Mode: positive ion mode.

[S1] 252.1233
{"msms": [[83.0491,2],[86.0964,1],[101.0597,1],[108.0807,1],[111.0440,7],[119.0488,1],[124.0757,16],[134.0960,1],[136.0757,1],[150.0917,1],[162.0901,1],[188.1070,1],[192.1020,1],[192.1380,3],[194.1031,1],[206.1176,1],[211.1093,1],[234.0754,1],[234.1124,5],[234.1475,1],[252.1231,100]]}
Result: Ion formula C13H18NO4+; adduct and structure open. Elutes at 68 s.
Peak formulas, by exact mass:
- 252.1231: C13H18NO4+ (precursor)
- 234.1124: C13H16NO3+ (H2O lost)
- 206.1176: C12H16NO2+ (CH2O2 lost)
- 192.1020: C11H14NO2+ (C2H4O2 lost)
- 124.0757: C7H10NO+ (C6H8O3 lost)
- 111.0440: C6H7O2+ (C7H11NO2 lost)
- 108.0807: C7H10N+ (C6H8O4 lost)
- 101.0597: C5H9O2+ (C8H9NO2 lost)
- 86.0964: C5H12N+ (C8H6O4 lost)
- 83.0491: C5H7O+ (C8H11NO3 lost)

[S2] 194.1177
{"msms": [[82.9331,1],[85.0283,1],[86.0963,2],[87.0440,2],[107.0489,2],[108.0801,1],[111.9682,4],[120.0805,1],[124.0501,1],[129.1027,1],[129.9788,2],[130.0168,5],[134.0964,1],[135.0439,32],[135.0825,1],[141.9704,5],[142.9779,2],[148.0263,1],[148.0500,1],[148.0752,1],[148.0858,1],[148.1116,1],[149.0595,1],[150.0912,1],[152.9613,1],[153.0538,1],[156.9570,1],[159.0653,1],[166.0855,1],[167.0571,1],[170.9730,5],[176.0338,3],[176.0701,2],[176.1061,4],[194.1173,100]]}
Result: Likely formula C11H15NO2 ([M+H]+, ion C11H16NO2+). Elutes at 70 s.
Chance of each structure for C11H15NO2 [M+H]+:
- 2-phenyl-2-(propylamino)acetic acid, CCCNC(C(=O)O)c1ccccc1, p=0.31
- other, p=0.69
Peak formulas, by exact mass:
- 194.1173: C11H16NO2+ (precursor)
- 176.1061: C11H14NO+ (H2O lost)
- 148.1116: C10H14N+ (CH2O2 lost)
- 148.0752: C9H10NO+ (C2H6O lost)
- 135.0439: C8H7O2+ (C3H9N lost)
- 107.0489: C7H7O+ (C4H9NO lost)
- 87.0440: C4H7O2+ (C7H9N lost)
- 86.0963: C5H12N+ (C6H4O2 lost)

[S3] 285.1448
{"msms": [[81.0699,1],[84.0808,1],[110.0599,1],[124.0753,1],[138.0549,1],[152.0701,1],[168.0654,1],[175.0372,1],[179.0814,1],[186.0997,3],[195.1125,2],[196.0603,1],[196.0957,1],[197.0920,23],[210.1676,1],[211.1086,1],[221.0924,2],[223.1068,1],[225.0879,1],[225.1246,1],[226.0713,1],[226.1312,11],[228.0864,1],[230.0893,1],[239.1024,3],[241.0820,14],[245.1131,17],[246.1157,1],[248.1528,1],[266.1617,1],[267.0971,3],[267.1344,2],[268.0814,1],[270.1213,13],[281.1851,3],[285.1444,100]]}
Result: Likely formula C13H20N2O5 ([M+H]+, ion C13H21N2O5+). Elutes at 75 s.
Chance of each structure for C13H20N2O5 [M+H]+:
- Palythene, CC=CNC1=C(OC)C(=NCC(=O)O)CC(O)(CO)C1, p=0.49
- other, p=0.51
Peak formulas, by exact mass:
- 285.1444: C13H21N2O5+ (precursor)
- 270.1213: C12H18N2O5+•
- 267.1344: C13H19N2O4+ (H2O lost)
- 245.1131: C10H17N2O5+ (C3H4 lost)
- 241.0820: C10H13N2O5+ (C3H8 lost)
- 239.1024: C11H15N2O4+ (C2H6O lost)
- 228.0864: C10H14NO5+ (C3H7N lost)
- 226.1312: C11H18N2O3+•
- 221.0924: C11H13N2O3+ (C2H8O2 lost)
- 197.0920: C9H13N2O3+ (C4H8O2 lost)
- 196.0603: C9H10NO4+ (C4H11NO lost)
- 195.1125: C10H15N2O2+ (C3H6O3 lost)
- 179.0814: C9H11N2O2+ (C4H10O3 lost)
- 138.0549: C7H8NO2+ (C6H13NO3 lost)
- 84.0808: C5H10N+

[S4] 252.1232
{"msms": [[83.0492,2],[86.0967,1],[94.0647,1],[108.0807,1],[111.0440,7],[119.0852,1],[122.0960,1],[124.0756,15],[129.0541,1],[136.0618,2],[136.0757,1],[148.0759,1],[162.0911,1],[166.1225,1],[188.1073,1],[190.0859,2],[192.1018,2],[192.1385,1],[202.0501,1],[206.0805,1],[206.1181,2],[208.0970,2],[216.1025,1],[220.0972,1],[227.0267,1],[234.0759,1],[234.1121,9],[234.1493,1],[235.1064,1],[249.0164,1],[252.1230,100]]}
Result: Ion formula C13H18NO4+; adduct and structure open. Elutes at 80 s.
Peak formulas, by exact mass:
- 252.1230: C13H18NO4+ (precursor)
- 234.1121: C13H16NO3+ (H2O lost)
- 220.0972: C12H14NO3+ (CH4O lost)
- 216.1025: C13H14NO2+ (2 H2O lost)
- 208.0970: C11H14NO3+ (C2H4O lost)
- 206.1181: C12H16NO2+ (CH2O2 lost)
- 206.0805: C11H12NO3+ (C2H6O lost)
- 192.1018: C11H14NO2+ (C2H4O2 lost)
- 190.0859: C11H12NO2+ (C2H6O2 lost)
- 188.1073: C12H14NO+ (CH2O2 + H2O lost)
- 166.1225: C10H16NO+ (C3H2O3 lost)
- 162.0911: C10H12NO+ (C3H6O3 lost)
- 148.0759: C9H10NO+ (C4H8O3 lost)
- 136.0757: C8H10NO+ (C5H8O3 lost)
- 129.0541: C6H9O3+ (C7H9NO lost)
- 124.0756: C7H10NO+ (C6H8O3 lost)
- 111.0440: C6H7O2+ (C7H11NO2 lost)
- 108.0807: C7H10N+ (C6H8O4 lost)
- 94.0647: C6H8N+ (C7H10O4 lost)
- 83.0492: C5H7O+ (C8H11NO3 lost)

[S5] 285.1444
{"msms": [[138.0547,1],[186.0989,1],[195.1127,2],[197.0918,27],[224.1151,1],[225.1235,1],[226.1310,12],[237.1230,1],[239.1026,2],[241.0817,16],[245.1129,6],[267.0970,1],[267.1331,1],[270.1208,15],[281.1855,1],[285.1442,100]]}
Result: Neutral formula C13H20N2O5 ([M+H]+); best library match Palythene, SMILES CC=CNC1=C(OC)C(=NCC(=O)O)CC(O)(CO)C1. The spectrum does not separate it from CCC=NC1=C(OC)C(=NCC(=O)O)CC(O)(CO)C1. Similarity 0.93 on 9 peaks. Elutes at 86 s.
Peak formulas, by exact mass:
- 285.1442: C13H21N2O5+ (precursor)
- 270.1208: C12H18N2O5+•
- 267.1331: C13H19N2O4+ (H2O lost)
- 241.0817: C10H13N2O5+ (C3H8 lost)
- 239.1026: C11H15N2O4+ (C2H6O lost)
- 226.1310: C11H18N2O3+•
- 197.0918: C9H13N2O3+ (C4H8O2 lost)
- 195.1127: C10H15N2O2+ (C3H6O3 lost)
- 138.0547: C7H8NO2+ (C6H13NO3 lost)

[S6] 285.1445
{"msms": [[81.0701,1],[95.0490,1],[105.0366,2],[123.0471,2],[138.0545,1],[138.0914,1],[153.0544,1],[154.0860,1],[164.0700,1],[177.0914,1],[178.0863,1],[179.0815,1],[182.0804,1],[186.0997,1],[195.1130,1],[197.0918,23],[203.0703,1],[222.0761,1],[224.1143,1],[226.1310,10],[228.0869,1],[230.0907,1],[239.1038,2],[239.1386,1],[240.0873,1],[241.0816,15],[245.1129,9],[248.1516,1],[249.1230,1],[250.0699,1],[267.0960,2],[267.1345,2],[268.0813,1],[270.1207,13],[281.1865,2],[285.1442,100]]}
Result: Likely formula C13H20N2O5 ([M+H]+, ion C13H21N2O5+). Likely class: Carboxylic acids and derivatives. Elutes at 91 s.
Chance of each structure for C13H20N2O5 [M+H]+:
- Palythene, CC=CNC1=C(OC)C(=NCC(=O)O)CC(O)(CO)C1, p=0.49
- other, p=0.51
Peak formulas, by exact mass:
- 285.1442: C13H21N2O5+ (precursor)
- 270.1207: C12H18N2O5+•
- 267.1345: C13H19N2O4+ (H2O lost)
- 245.1129: C10H17N2O5+ (C3H4 lost)
- 241.0816: C10H13N2O5+ (C3H8 lost)
- 226.1310: C11H18N2O3+•
- 197.0918: C9H13N2O3+ (C4H8O2 lost)
- 195.1130: C10H15N2O2+ (C3H6O3 lost)
- 182.0804: C9H12NO3+ (C4H9NO2 lost)
- 138.0545: C7H8NO2+ (C6H13NO3 lost)

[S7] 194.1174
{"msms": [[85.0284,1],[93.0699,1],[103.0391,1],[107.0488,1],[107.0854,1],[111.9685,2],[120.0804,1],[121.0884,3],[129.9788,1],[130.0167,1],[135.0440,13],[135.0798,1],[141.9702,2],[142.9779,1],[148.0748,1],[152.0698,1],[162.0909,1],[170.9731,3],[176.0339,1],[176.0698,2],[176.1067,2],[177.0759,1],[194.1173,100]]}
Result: Likely formula C11H15NO2 ([M+H]+, ion C11H16NO2+). Elutes at 96 s.
Peak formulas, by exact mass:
- 194.1173: C11H16NO2+ (precursor)
- 176.1067: C11H14NO+ (H2O lost)
- 162.0909: C10H12NO+ (CH4O lost)
- 148.0748: C9H10NO+ (C2H6O lost)
- 135.0798: C9H11O+ (C2H5NO lost)
- 135.0440: C8H7O2+ (C3H9N lost)
- 121.0884: C8H11N+•
- 120.0804: C8H10N+ (C3H6O2 lost)
- 107.0854: C8H11+ (C3H5NO2 lost)
- 107.0488: C7H7O+ (C4H9NO lost)
- 93.0699: C7H9+ (C4H7NO2 lost)

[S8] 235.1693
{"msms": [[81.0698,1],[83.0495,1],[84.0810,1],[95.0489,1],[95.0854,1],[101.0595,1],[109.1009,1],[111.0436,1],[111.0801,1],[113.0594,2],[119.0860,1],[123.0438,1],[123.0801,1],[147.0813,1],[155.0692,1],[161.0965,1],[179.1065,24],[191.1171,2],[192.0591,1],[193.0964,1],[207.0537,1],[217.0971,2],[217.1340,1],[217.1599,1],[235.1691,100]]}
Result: Likely formula C15H22O2 ([M+H]+, ion C15H23O2+). Elutes at 101 s.
Peak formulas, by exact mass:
- 235.1691: C15H23O2+ (precursor)
- 179.1065: C11H15O2+ (C4H8 lost)
- 123.0438: C7H7O2+ (C8H16 lost)
- 113.0594: C6H9O2+ (C9H14 lost)
- 111.0436: C6H7O2+ (C9H16 lost)

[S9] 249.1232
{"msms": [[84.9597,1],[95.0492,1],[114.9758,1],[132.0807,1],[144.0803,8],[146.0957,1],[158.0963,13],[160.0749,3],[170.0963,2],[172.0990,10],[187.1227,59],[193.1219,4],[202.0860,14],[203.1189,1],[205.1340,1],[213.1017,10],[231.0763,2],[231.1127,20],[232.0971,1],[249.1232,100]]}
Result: Likely formula C13H16N2O3 ([M+H]+, ion C13H17N2O3+). Elutes at 105 s.
Peak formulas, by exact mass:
- 249.1232: C13H17N2O3+ (precursor)
- 231.1127: C13H15N2O2+ (H2O lost)
- 213.1017: C13H13N2O+ (2 H2O lost)
- 202.0860: C12H12NO2+ (CH5NO lost)
- 193.1219: C12H17O2+ (CN2O lost)
- 187.1227: C12H15N2+ (CH2O3 lost)
- 172.0990: C11H12N2+•
- 160.0749: C10H10NO+ (C3H7NO2 lost)
- 158.0963: C11H12N+ (C2H5NO3 lost)
- 144.0803: C10H10N+ (C3H7NO3 lost)

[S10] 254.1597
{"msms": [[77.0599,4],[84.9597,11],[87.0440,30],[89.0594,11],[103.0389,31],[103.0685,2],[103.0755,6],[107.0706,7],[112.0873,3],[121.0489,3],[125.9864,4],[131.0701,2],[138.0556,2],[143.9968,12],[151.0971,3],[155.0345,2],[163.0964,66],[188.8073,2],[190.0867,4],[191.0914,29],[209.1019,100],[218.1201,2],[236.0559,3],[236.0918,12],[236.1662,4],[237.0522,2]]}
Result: Likely formula C10H20O6 ([M+NH4]+, ion C10H24NO6+). Elutes at 107 s.
Chance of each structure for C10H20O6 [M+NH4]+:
- ethyl 2-[2-[2-(2-hydroxyethoxy)ethoxy]ethoxy]acetate, CCOC(=O)COCCOCCOCCO, p=0.23
- other, p=0.77
Peak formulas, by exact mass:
- 209.1019: C8H17O6+ (C2H7N lost)
- 191.0914: C8H15O5+ (C2H9NO lost)
- 163.0964: C7H15O4+ (C3H9NO2 lost)
- 107.0706: C4H11O3+ (C6H13NO3 lost)
- 103.0755: C5H11O2+ (C5H13NO4 lost)
- 103.0389: C4H7O3+ (C6H17NO3 lost)
- 89.0594: C4H9O2+ (C6H15NO4 lost)
- 87.0440: C4H7O2+ (C6H17NO4 lost)
- 77.0599: C3H9O2+ (C7H15NO4 lost)

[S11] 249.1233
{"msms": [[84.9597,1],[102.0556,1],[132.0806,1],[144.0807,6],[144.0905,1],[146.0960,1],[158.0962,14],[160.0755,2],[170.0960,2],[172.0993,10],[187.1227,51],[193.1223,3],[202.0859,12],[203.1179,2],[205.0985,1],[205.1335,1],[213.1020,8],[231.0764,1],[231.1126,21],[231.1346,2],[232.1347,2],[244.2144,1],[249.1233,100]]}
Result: Likely formula C13H16N2O3 ([M+H]+, ion C13H17N2O3+). Elutes at 110 s.
Peak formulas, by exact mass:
- 249.1233: C13H17N2O3+ (precursor)
- 231.1126: C13H15N2O2+ (H2O lost)
- 213.1020: C13H13N2O+ (2 H2O lost)
- 203.1179: C12H15N2O+ (CH2O2 lost)
- 202.0859: C12H12NO2+ (CH5NO lost)
- 193.1223: C12H17O2+ (CN2O lost)
- 187.1227: C12H15N2+ (CH2O3 lost)
- 172.0993: C11H12N2+•
- 160.0755: C10H10NO+ (C3H7NO2 lost)
- 158.0962: C11H12N+ (C2H5NO3 lost)
- 144.0807: C10H10N+ (C3H7NO3 lost)

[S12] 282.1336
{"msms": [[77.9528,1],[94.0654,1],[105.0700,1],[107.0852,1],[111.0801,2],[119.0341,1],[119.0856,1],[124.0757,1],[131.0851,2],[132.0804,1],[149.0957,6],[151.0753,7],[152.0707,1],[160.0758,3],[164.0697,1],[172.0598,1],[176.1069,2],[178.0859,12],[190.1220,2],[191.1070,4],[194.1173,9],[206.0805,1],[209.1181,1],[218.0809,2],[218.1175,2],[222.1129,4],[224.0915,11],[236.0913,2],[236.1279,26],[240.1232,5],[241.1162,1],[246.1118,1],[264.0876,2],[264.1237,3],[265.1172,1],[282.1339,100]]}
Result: Likely formula C14H19NO5 ([M+H]+, ion C14H20NO5+). Likely class: Carboxylic acids and derivatives. Elutes at 112 s.
Chance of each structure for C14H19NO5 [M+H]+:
- CC(=O)C=CC=C(C)C1CNC(C(=O)O)C1CC(=O)O (in silico), p=0.22
- other, p=0.78
Peak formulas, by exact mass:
- 282.1339: C14H20NO5+ (precursor)
- 264.1237: C14H18NO4+ (H2O lost)
- 246.1118: C14H16NO3+ (2 H2O lost)
- 240.1232: C12H18NO4+ (C2H2O lost)
- 236.1279: C13H18NO3+ (CH2O2 lost)
- 236.0913: C12H14NO4+ (C2H6O lost)
- 224.0915: C11H14NO4+ (C3H6O lost)
- 222.1129: C12H16NO3+ (C2H4O2 lost)
- 218.1175: C13H16NO2+ (CH2O2 + H2O lost)
- 218.0809: C12H12NO3+ (C2H8O2 lost)
- 206.0805: C11H12NO3+ (C3H8O2 lost)
- 194.1173: C11H16NO2+ (C3H4O3 lost)
- 191.1070: C12H15O2+ (C2H5NO3 lost)
- 190.1220: C12H16NO+ (C2H4O4 lost)
- 178.0859: C10H12NO2+ (C4H8O3 lost)
- 176.1069: C11H14NO+ (C3H6O4 lost)
- 164.0697: C9H10NO2+ (C5H10O3 lost)
- 160.0758: C10H10NO+ (C4H10O4 lost)
- 152.0707: C8H10NO2+ (C6H10O3 lost)
- 151.0753: C9H11O2+ (C5H9NO3 lost)
- 149.0957: C10H13O+ (C4H7NO4 lost)
- 132.0804: C9H10N+ (C5H10O5 lost)
- 131.0851: C10H11+ (C4H9NO5 lost)
- 119.0856: C9H11+ (C5H9NO5 lost)
- 111.0801: C7H11O+ (C7H9NO4 lost)
- 107.0852: C8H11+ (C6H9NO5 lost)
- 105.0700: C8H9+ (C6H11NO5 lost)
- 94.0654: C6H8N+ (C8H12O5 lost)

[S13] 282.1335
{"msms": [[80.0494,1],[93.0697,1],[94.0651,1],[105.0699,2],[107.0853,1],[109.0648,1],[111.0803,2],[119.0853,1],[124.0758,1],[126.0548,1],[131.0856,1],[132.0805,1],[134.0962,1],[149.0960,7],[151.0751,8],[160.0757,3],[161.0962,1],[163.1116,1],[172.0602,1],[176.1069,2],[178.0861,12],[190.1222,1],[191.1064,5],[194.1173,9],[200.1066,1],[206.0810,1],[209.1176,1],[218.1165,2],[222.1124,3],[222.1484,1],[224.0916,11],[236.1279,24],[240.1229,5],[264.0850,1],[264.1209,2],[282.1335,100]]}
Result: Likely formula C14H19NO5 ([M+H]+, ion C14H20NO5+). Elutes at 117 s.
Chance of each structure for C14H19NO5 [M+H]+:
- CC(=O)C=CC=C(C)C1CNC(C(=O)O)C1CC(=O)O (in silico), p=0.22
- other, p=0.78
Peak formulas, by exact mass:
- 282.1335: C14H20NO5+ (precursor)
- 240.1229: C12H18NO4+ (C2H2O lost)
- 236.1279: C13H18NO3+ (CH2O2 lost)
- 224.0916: C11H14NO4+ (C3H6O lost)
- 222.1124: C12H16NO3+ (C2H4O2 lost)
- 218.1165: C13H16NO2+ (CH2O2 + H2O lost)
- 209.1176: C12H17O3+ (C2H3NO2 lost)
- 194.1173: C11H16NO2+ (C3H4O3 lost)
- 191.1064: C12H15O2+ (C2H5NO3 lost)
- 190.1222: C12H16NO+ (C2H4O4 lost)
- 178.0861: C10H12NO2+ (C4H8O3 lost)
- 176.1069: C11H14NO+ (C3H6O4 lost)
- 163.1116: C11H15O+ (C3H5NO4 lost)
- 160.0757: C10H10NO+ (C4H10O4 lost)
- 151.0751: C9H11O2+ (C5H9NO3 lost)
- 149.0960: C10H13O+ (C4H7NO4 lost)
- 132.0805: C9H10N+ (C5H10O5 lost)
- 131.0856: C10H11+ (C4H9NO5 lost)
- 126.0548: C6H8NO2+ (C8H12O3 lost)
- 119.0853: C9H11+ (C5H9NO5 lost)
- 111.0803: C7H11O+ (C7H9NO4 lost)
- 107.0853: C8H11+ (C6H9NO5 lost)
- 105.0699: C8H9+ (C6H11NO5 lost)
- 94.0651: C6H8N+ (C8H12O5 lost)
- 80.0494: C5H6N+

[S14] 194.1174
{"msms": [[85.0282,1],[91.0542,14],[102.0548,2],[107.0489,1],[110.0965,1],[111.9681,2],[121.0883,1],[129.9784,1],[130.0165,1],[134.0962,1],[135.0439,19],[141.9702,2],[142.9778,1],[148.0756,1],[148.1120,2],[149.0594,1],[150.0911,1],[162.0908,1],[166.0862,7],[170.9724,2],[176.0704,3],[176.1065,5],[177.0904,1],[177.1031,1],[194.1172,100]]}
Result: Ion formula C11H16NO2+; adduct and structure open. Elutes at 118 s.
Peak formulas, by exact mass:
- 194.1172: C11H16NO2+ (precursor)
- 177.0904: C11H13O2+ (NH3 lost)
- 176.1065: C11H14NO+ (H2O lost)
- 166.0862: C9H12NO2+ (C2H4 lost)
- 148.1120: C10H14N+ (CH2O2 lost)
- 148.0756: C9H10NO+ (C2H6O lost)
- 135.0439: C8H7O2+ (C3H9N lost)
- 107.0489: C7H7O+ (C4H9NO lost)
- 102.0548: C4H8NO2+ (C7H8 lost)
- 91.0542: C7H7+ (C4H9NO2 lost)

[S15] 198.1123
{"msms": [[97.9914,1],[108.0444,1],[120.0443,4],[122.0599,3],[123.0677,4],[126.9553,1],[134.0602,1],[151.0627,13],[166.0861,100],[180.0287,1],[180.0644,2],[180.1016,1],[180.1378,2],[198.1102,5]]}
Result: Likely formula C10H15NO3 ([M+H]+, ion C10H16NO3+). Elutes at 120 s.
Peak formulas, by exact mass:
- 198.1102: C10H16NO3+ (precursor)
- 166.0861: C9H12NO2+ (CH4O lost)
- 151.0627: C8H9NO2+•

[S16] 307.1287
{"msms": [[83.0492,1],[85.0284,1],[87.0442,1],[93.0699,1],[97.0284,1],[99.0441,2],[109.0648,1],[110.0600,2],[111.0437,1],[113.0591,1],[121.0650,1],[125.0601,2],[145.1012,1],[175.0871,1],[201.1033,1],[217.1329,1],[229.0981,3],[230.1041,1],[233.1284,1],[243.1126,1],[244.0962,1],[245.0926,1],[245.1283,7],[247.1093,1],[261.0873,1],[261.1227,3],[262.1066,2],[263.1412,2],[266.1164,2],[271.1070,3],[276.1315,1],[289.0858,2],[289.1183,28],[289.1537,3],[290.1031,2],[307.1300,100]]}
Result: Ion formula C15H19N2O5+; adduct and structure open. Elutes at 121 s.
Peak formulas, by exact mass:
- 307.1300: C15H19N2O5+ (precursor)
- 289.1183: C15H17N2O4+ (H2O lost)
- 271.1070: C15H15N2O3+ (2 H2O lost)
- 262.1066: C14H16NO4+ (CH3NO lost)
- 261.1227: C14H17N2O3+ (CH2O2 lost)
- 245.1283: C14H17N2O2+ (CH2O3 lost)
- 244.0962: C14H14NO3+ (CH5NO2 lost)
- 243.1126: C14H15N2O2+ (CH2O2 + H2O lost)
- 233.1284: C13H17N2O2+ (C2H2O3 lost)
- 175.0871: C10H11N2O+ (C5H8O4 lost)
- 125.0601: C7H9O2+ (C8H10N2O3 lost)
- 121.0650: C8H9O+ (C7H10N2O4 lost)
- 110.0600: C6H8NO+ (C9H11NO4 lost)
- 99.0441: C5H7O2+
- 85.0284: C4H5O2+
- 83.0492: C5H7O+

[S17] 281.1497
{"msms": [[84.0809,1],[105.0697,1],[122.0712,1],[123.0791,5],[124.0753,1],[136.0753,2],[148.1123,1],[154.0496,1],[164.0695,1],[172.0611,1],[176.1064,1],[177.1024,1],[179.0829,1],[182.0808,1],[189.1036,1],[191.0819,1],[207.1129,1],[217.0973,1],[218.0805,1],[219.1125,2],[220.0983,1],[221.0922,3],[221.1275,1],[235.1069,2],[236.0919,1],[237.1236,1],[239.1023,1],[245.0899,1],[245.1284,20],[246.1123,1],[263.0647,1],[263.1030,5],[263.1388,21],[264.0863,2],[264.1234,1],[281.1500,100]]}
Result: Ion formula C14H21N2O4+; adduct and structure open. Elutes at 122 s.
Chance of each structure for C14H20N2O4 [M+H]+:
- NCCCC(NC(Cc1ccccc1)C(=O)O)C(=O)O, p=0.15
- 2,5-bis(propylamino)terephthalic acid, CCCNc1cc(C(=O)O)c(NCCC)cc1C(=O)O, p=0.09
- other, p=0.76
Peak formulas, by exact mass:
- 281.1500: C14H21N2O4+ (precursor)
- 264.1234: C14H18NO4+ (NH3 lost)
- 263.1388: C14H19N2O3+ (H2O lost)
- 245.1284: C14H17N2O2+ (2 H2O lost)
- 237.1236: C12H17N2O3+ (C2H4O lost)
- 236.0919: C12H14NO4+ (C2H7N lost)
- 235.1069: C12H15N2O3+ (C2H6O lost)
- 221.0922: C11H13N2O3+ (C3H8O lost)
- 219.1125: C12H15N2O2+ (C2H6O2 lost)
- 218.0805: C12H12NO3+ (C2H9NO lost)
- 217.0973: C12H13N2O2+ (C2H8O2 lost)
- 207.1129: C11H15N2O2+ (C3H6O2 lost)
- 191.0819: C10H11N2O2+ (C4H10O2 lost)
- 182.0808: C9H12NO3+ (C5H9NO lost)
- 177.1024: C10H13N2O+ (C4H8O3 lost)
- 154.0496: C7H8NO3+ (C7H13NO lost)
- 136.0753: C8H10NO+ (C6H11NO3 lost)

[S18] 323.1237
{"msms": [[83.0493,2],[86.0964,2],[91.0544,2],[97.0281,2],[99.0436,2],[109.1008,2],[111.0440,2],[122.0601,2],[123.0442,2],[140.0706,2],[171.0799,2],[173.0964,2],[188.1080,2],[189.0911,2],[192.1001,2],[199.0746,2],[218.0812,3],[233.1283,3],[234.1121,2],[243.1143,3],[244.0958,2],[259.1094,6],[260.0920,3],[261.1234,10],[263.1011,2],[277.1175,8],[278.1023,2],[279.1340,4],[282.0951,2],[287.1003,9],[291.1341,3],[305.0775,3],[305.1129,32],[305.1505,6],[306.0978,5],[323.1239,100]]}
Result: Ion formula C15H19N2O6+; adduct and structure open. Elutes at 124 s.
Peak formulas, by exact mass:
- 323.1239: C15H19N2O6+ (precursor)
- 306.0978: C15H16NO6+ (NH3 lost)
- 305.1129: C15H17N2O5+ (H2O lost)
- 279.1340: C14H19N2O4+ (CO2 lost)
- 278.1023: C14H16NO5+ (CH3NO lost)
- 277.1175: C14H17N2O4+ (CH2O2 lost)
- 261.1234: C14H17N2O3+ (CH2O3 lost)
- 260.0920: C14H14NO4+ (CH5NO2 lost)
- 244.0958: C14H14NO3+ (CH5NO3 lost)
- 234.1121: C13H16NO3+ (C2H3NO3 lost)
- 233.1283: C13H17N2O2+ (C2H2O4 lost)
- 218.0812: C12H12NO3+ (C3H7NO3 lost)
- 199.0746: C13H11O2+ (C2H8N2O4 lost)
- 189.0911: C12H13O2+ (C3H6N2O4 lost)
- 173.0964: C12H13O+ (C3H6N2O5 lost)
- 171.0799: C12H11O+ (C3H8N2O5 lost)
- 140.0706: C7H10NO2+ (C8H9NO4 lost)
- 123.0442: C7H7O2+
- 122.0601: C7H8NO+
- 111.0440: C6H7O2+
- 109.1008: C8H13+
- 99.0436: C5H7O2+
- 97.0281: C5H5O2+
- 91.0544: C7H7+
- 86.0964: C5H12N+
- 83.0493: C5H7O+

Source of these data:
Source given for the study: environmental samples
Instrument: Q Exactive
Preparation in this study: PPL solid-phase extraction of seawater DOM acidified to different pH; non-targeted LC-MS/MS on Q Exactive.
This injection: material: seawater dissolved organic matter; setting: coastal pier, seawater; treatment: sample pH 3 before extraction; extract: PPL solid-phase extraction at pH 3
Project: Non-targted LC-MS/MS of SIO Pier DOM samples pH-opti
Accession: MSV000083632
